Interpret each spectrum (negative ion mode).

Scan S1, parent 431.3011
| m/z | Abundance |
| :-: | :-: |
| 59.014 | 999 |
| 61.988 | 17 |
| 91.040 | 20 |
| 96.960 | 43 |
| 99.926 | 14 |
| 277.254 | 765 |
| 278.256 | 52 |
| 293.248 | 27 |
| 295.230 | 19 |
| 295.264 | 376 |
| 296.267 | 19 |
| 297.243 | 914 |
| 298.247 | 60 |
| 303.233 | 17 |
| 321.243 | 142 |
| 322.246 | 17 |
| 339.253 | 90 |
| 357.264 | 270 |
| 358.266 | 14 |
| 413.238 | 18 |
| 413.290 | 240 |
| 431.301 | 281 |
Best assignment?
Ion formula C23H43O7-; adduct and structure open. CE 27.5.
Fragment ions: m/z 59.014 C2H3O2-; m/z 277.254 C19H33O-; m/z 295.264 C19H35O2-; m/z 297.243 C18H33O3-; m/z 321.243 C20H33O3-; m/z 339.253 C20H35O4- (loss of C3H8O3); m/z 357.264 C20H37O5- (loss of C3H6O2); m/z 413.290 C23H41O6- (loss of H2O); m/z 431.301 C23H43O7- (precursor)

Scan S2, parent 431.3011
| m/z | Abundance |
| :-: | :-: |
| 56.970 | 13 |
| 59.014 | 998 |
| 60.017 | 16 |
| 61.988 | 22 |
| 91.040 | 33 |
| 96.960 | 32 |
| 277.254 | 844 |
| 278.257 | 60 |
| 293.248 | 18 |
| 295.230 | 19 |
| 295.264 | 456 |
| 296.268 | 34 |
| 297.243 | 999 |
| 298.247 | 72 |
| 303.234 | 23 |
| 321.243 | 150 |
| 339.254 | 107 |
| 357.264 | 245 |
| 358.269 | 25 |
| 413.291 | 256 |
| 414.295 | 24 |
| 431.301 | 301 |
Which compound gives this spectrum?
Ion formula C23H43O7-; adduct and structure open. CE 27.5.
Fragment ions: m/z 59.014 C2H3O2-; m/z 277.254 C19H33O-; m/z 295.264 C19H35O2-; m/z 297.243 C18H33O3-; m/z 321.243 C20H33O3-; m/z 339.254 C20H35O4- (loss of C3H8O3); m/z 357.264 C20H37O5- (loss of C3H6O2); m/z 413.291 C23H41O6- (loss of H2O); m/z 431.301 C23H43O7- (precursor)

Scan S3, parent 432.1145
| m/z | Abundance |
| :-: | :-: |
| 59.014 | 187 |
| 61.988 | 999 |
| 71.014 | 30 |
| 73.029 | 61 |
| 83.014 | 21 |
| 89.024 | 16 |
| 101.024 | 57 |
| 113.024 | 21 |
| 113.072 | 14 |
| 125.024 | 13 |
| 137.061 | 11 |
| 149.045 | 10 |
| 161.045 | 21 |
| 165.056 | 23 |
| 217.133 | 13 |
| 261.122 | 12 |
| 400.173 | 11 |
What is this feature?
The ion is best explained as C17H22NO12-. CE 27.5.
Fragment ions: m/z 59.014 C2H3O2-; m/z 73.029 C3H5O2-; m/z 101.024 C4H5O3-

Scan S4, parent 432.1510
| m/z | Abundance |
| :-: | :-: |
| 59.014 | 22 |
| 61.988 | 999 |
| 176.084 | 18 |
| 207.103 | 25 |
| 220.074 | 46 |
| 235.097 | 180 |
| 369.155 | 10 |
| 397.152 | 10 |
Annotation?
Level 4: C18H26NO11-. CE 27.5.
Fragment ions: m/z 235.097 C13H15O4-

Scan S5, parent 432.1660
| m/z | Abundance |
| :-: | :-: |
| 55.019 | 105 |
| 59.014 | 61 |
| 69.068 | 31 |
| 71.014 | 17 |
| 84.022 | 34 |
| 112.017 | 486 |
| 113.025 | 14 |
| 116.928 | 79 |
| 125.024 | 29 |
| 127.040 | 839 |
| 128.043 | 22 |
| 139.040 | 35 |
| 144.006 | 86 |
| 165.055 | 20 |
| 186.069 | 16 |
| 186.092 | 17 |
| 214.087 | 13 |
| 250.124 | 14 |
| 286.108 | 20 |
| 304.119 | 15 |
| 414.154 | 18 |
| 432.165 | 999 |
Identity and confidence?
Tentative composition C22H26NO8-. CE 27.5.
Fragment ions: m/z 55.019 C3H3O-; m/z 59.014 C2H3O2-; m/z 112.017 C5H4O3-•; m/z 127.040 C6H7O3-; m/z 139.040 C7H7O3-; m/z 144.006 C5H4O5-•; m/z 432.165 C22H26NO8- (precursor)
Candidates for C22H27NO8 [M-H]-, with the chance of each: 14% Tirandamycin B, CC(C=CC(O)=C1C(=O)CNC1=O)=CC(C)C1OC2(C)OC(C(=O)C3OC32CO)C1C; 86% none of these

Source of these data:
Species named by the depositors: Stemona japonica
MS platform: Q Exactive
Title: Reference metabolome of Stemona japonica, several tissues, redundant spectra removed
